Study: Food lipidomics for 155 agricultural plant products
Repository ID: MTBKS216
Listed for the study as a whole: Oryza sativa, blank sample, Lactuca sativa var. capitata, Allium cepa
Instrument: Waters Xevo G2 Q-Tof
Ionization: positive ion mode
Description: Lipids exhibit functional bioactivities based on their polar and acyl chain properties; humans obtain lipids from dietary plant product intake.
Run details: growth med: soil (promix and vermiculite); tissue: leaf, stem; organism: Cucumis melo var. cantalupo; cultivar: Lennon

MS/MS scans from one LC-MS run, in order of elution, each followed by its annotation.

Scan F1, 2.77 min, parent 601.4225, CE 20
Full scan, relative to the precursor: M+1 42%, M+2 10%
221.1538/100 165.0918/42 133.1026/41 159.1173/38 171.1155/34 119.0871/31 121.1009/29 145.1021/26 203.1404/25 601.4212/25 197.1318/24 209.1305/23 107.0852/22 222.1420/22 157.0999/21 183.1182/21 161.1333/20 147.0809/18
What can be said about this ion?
Ion formula C40H57O4+; adduct and structure open. Likely class: Prenol lipids.
Peak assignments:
- 601.4212 C40H57O4+ (precursor)
- 221.1538 C14H21O2+
- 197.1318 C15H17+
- 183.1182 C14H15+
- 171.1155 C13H15+
- 165.0918 C10H13O2+
- 161.1333 C12H17+
- 159.1173 C12H15+
- 157.0999 C12H13+
- 147.0809 C10H11O+
- 145.1021 C11H13+
- 107.0852 C8H11+

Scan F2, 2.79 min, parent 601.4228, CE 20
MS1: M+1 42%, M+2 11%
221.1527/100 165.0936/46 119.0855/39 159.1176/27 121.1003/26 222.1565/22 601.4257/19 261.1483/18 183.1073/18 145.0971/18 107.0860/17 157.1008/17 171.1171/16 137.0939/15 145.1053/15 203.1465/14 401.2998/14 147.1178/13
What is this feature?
Ion formula C40H57O4+; adduct and structure open.
Peak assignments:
- 601.4257 C40H57O4+ (precursor)
- 261.1483 C16H21O3+
- 221.1527 C14H21O2+
- 171.1171 C13H15+
- 159.1176 C12H15+
- 157.1008 C12H13+
- 147.1178 C11H15+
- 119.0855 C9H11+
- 107.0860 C8H11+

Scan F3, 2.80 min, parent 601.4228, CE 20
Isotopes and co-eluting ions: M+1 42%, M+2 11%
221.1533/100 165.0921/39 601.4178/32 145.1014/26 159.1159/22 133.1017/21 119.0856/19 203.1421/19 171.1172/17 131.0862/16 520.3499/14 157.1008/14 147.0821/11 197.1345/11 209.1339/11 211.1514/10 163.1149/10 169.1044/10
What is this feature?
Ion formula C40H57O4+; adduct and structure open. Likely class: Prenol lipids.
Peak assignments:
- 221.1533 C14H21O2+
- 209.1339 C16H17+
- 203.1421 C14H19O+
- 171.1172 C13H15+
- 165.0921 C10H13O2+
- 159.1159 C12H15+
- 157.1008 C12H13+
- 145.1014 C11H13+
- 133.1017 C10H13+
- 131.0862 C10H11+
- 119.0856 C9H11+

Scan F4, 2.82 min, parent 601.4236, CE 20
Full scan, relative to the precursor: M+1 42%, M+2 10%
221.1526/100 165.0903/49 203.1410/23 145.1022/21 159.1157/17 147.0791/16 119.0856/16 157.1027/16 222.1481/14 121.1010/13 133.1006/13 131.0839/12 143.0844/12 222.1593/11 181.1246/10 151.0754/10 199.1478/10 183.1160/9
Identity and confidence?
Ion formula C40H57O4+; adduct and structure open. Likely class: Prenol lipids.
Peak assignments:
- 221.1526 C14H21O2+
- 199.1478 C15H19+
- 183.1160 C14H15+
- 165.0903 C10H13O2+
- 159.1157 C12H15+
- 151.0754 C9H11O2+
- 147.0791 C10H11O+
- 145.1022 C11H13+
- 143.0844 C11H11+
- 133.1006 C10H13+
- 119.0856 C9H11+

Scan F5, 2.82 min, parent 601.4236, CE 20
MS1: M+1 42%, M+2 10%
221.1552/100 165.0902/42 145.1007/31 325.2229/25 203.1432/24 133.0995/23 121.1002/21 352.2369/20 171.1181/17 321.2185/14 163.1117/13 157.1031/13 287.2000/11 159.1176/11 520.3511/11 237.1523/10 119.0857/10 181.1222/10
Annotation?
Ion formula C40H57O4+; adduct and structure open. Likely class: Prenol lipids.
Peak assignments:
- 321.2185 C23H29O+
- 287.2000 C19H27O2+
- 221.1552 C14H21O2+
- 203.1432 C14H19O+
- 181.1222 C11H17O2+
- 171.1181 C13H15+
- 165.0902 C10H13O2+
- 163.1117 C11H15O+
- 159.1176 C12H15+
- 145.1007 C11H13+
- 119.0857 C9H11+

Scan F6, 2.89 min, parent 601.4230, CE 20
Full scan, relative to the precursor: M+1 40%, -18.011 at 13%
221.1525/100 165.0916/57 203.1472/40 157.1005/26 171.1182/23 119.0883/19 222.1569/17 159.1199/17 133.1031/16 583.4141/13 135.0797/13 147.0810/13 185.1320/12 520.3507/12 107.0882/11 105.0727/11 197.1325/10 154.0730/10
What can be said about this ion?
Ion formula C40H57O4+; adduct and structure open.
Peak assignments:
- 583.4141 C40H55O3+ (H2O lost)
- 221.1525 C14H21O2+
- 197.1325 C15H17+
- 185.1320 C14H17+
- 171.1182 C13H15+
- 165.0916 C10H13O2+
- 157.1005 C12H13+
- 147.0810 C10H11O+
- 135.0797 C9H11O+

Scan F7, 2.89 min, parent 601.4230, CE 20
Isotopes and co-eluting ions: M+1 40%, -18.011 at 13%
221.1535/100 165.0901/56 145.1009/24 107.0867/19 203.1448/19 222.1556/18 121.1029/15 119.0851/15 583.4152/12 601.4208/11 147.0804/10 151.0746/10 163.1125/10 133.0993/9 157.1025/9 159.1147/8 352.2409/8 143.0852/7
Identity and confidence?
Ion formula C40H57O4+; adduct and structure open. Likely class: Prenol lipids.
Peak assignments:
- 601.4208 C40H57O4+ (precursor)
- 583.4152 C40H55O3+ (H2O lost)
- 221.1535 C14H21O2+
- 203.1448 C14H19O+
- 165.0901 C10H13O2+
- 163.1125 C11H15O+
- 157.1025 C12H13+
- 151.0746 C9H11O2+
- 147.0804 C10H11O+
- 145.1009 C11H13+
- 143.0852 C11H11+
- 119.0851 C9H11+
- 107.0867 C8H11+

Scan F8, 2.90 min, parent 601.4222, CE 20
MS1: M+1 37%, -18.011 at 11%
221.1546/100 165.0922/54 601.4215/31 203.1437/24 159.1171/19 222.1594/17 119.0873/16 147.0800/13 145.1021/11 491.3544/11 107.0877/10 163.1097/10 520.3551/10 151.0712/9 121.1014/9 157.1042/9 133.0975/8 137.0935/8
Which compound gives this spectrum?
Ion formula C40H57O4+; adduct and structure open.
Peak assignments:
- 601.4215 C40H57O4+ (precursor)
- 491.3544 C33H47O3+
- 221.1546 C14H21O2+
- 203.1437 C14H19O+
- 165.0922 C10H13O2+
- 159.1171 C12H15+
- 147.0800 C10H11O+
- 145.1021 C11H13+

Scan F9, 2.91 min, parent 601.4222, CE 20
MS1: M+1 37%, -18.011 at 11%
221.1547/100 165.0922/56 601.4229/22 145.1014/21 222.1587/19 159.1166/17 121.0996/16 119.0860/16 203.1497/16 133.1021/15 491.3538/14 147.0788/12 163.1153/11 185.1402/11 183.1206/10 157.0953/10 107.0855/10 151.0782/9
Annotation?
Ion formula C40H57O4+; adduct and structure open.
Peak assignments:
- 601.4229 C40H57O4+ (precursor)
- 491.3538 C33H47O3+
- 221.1547 C14H21O2+
- 165.0922 C10H13O2+
- 159.1166 C12H15+
- 145.1014 C11H13+
- 133.1021 C10H13+
- 119.0860 C9H11+
- 107.0855 C8H11+

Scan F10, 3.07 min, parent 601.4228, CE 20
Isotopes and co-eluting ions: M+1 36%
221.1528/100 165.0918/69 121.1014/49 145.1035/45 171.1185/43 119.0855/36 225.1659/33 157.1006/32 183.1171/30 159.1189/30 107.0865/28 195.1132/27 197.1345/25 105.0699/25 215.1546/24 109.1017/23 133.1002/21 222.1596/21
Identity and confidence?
Ion formula C40H57O4+; adduct and structure open.
Peak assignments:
- 221.1528 C14H21O2+
- 183.1171 C14H15+
- 165.0918 C10H13O2+
- 157.1006 C12H13+
- 133.1002 C10H13+
- 119.0855 C9H11+
- 109.1017 C8H13+
- 107.0865 C8H11+
- 105.0699 C8H9+

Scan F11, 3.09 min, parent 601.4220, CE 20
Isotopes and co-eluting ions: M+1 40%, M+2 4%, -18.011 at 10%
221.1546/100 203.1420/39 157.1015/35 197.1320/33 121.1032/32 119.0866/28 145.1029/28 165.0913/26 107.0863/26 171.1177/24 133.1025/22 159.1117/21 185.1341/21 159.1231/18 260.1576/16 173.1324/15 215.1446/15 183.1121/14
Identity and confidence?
Ion formula C40H57O4+; adduct and structure open. Likely class: Prenol lipids.
Peak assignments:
- 221.1546 C14H21O2+
- 215.1446 C15H19O+
- 203.1420 C14H19O+
- 197.1320 C15H17+
- 185.1341 C14H17+
- 173.1324 C13H17+
- 171.1177 C13H15+
- 165.0913 C10H13O2+
- 157.1015 C12H13+
- 133.1025 C10H13+
- 119.0866 C9H11+
- 107.0863 C8H11+

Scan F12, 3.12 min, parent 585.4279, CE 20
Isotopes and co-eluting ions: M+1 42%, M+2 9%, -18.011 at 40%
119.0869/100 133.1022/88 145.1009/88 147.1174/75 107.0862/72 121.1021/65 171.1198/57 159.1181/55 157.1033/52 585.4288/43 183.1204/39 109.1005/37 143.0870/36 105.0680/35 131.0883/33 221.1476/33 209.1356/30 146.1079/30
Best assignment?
C40H56O3, [M+H]+: Antheraxanthin or an isomer (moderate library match). CC1=C(C=CC(C)=CC=CC(C)=CC=CC=C(C)C=CC=C(C)C=CC23OC2(C)CC(O)CC3(C)C)C(C)(C)CC(O)C1.
Peak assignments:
- 585.4288 C40H57O3+ (precursor)
- 159.1181 C12H15+
- 147.1174 C11H15+
- 145.1009 C11H13+
- 133.1022 C10H13+
- 119.0869 C9H11+
- 109.1005 C8H13+
- 107.0862 C8H11+

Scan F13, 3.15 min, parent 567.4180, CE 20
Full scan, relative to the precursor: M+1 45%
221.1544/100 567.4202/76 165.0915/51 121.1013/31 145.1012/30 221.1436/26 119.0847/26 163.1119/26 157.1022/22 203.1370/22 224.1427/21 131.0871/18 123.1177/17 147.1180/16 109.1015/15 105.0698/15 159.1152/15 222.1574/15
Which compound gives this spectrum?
Ion formula C40H55O2+; adduct and structure open.
Peak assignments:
- 567.4202 C40H55O2+ (precursor)
- 221.1544 C14H21O2+
- 165.0915 C10H13O2+
- 163.1119 C11H15O+
- 157.1022 C12H13+
- 147.1180 C11H15+
- 145.1012 C11H13+
- 123.1177 C9H15+
- 119.0847 C9H11+
- 109.1015 C8H13+
- 105.0698 C8H9+
Structure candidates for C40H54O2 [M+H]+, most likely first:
- CC(C=CC=C(C)C=CC1=C(C)CC(O)CC1(C)C)=CC=CC=C(C)C=CC=C(C)C=CC1C(C)=CC(=O)CC1(C)C (0.13)
- none of these (0.87)

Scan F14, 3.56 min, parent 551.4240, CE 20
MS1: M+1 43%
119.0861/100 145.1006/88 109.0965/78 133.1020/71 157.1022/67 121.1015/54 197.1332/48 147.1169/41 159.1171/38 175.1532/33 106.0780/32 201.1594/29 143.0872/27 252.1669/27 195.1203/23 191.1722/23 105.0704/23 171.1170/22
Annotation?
Ion formula C40H55O+; adduct and structure open. Likely class: Prenol lipids.
Peak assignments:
- 197.1332 C15H17+
- 171.1170 C13H15+
- 159.1171 C12H15+
- 157.1022 C12H13+
- 147.1169 C11H15+
- 145.1006 C11H13+
- 133.1020 C10H13+
- 119.0861 C9H11+
- 105.0704 C8H9+

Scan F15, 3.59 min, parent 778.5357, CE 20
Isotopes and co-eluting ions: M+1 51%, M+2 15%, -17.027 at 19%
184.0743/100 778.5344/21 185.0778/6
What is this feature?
Likely formula C44H76NO8P ([M+H]+, ion C44H77NO8P+). Likely class: Glycerophospholipids.

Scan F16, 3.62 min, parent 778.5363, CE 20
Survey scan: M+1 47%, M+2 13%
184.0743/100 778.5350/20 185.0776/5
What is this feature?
Likely formula C44H76NO8P ([M+H]+, ion C44H77NO8P+). Likely class: Glycerophospholipids.

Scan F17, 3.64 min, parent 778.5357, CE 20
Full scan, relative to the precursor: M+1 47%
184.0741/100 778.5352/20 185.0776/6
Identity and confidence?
Likely formula C44H76NO8P ([M+H]+, ion C44H77NO8P+).

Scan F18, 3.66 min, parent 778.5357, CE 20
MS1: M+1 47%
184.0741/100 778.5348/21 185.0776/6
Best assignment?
Lipid: PC 36:6 (C44H76NO8P, [M+H]+). Only the total of carbons and double bonds is known.

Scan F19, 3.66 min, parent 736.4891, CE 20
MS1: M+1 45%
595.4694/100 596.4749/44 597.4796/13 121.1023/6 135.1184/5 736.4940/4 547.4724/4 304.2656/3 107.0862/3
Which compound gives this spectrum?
Level 3: PE 36:6 | C41H70NO8P | [M+H]+.

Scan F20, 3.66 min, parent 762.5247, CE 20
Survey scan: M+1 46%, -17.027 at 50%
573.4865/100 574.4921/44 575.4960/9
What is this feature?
Ion formula C40H77NO10P+; adduct and structure open. Likely class: Glycerophospholipids.
Peak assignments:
- 573.4865 C37H65O4+

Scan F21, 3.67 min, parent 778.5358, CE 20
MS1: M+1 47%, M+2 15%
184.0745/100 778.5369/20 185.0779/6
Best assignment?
phosphatidylcholine; PC 36:6; C44H76NO8P; [M+H]+.

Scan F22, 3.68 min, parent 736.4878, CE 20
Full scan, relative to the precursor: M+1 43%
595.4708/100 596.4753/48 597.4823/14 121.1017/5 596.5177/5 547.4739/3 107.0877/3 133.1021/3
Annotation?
Fragments are those of a phosphatidylethanolamine. Mass fits PE 36:6, C41H70NO8P, as [M+H]+.

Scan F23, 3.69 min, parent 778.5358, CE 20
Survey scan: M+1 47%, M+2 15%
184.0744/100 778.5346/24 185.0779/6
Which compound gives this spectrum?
Likely formula C44H76NO8P ([M+H]+, ion C44H77NO8P+).

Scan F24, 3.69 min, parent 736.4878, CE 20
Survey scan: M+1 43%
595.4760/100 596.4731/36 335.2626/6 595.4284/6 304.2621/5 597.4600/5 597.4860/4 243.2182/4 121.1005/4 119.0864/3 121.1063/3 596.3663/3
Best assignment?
phosphatidylethanolamine; PE 36:6; C41H70NO8P; [M+H]+.
Peak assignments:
- 595.4760 C39H63O4+
- 304.2621 C20H34NO+

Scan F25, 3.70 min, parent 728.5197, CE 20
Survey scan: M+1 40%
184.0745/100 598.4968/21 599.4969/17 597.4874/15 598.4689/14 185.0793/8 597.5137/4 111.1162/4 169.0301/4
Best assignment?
phosphatidylcholine; PC 32:3; C40H74NO8P; [M+H]+.
Peak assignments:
- 598.4968 C35H69NO4P+
- 111.1162 C8H15+

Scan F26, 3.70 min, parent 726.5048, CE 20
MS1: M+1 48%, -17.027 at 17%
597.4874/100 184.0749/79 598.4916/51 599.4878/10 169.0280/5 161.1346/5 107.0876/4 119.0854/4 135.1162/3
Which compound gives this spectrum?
Ion formula C40H73NO8P+; adduct and structure open.
Peak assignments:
- 598.4916 C35H69NO4P+

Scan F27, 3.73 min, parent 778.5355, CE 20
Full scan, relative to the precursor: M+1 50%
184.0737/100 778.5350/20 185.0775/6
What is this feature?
Likely formula C44H76NO8P ([M+H]+, ion C44H77NO8P+). Likely class: Glycerophospholipids.
Peak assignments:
- 778.5350 C44H77NO8P+ (precursor)
- 184.0737 C5H15NO4P+

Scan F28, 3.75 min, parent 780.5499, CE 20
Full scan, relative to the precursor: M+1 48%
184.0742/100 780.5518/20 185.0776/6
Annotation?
Likely formula C44H78NO8P ([M+H]+, ion C44H79NO8P+).

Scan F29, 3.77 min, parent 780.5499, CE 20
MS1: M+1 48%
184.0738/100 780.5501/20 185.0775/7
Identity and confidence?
Likely formula C44H78NO8P ([M+H]+, ion C44H79NO8P+).
Peak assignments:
- 780.5501 C44H79NO8P+ (precursor)
- 184.0738 C5H15NO4P+
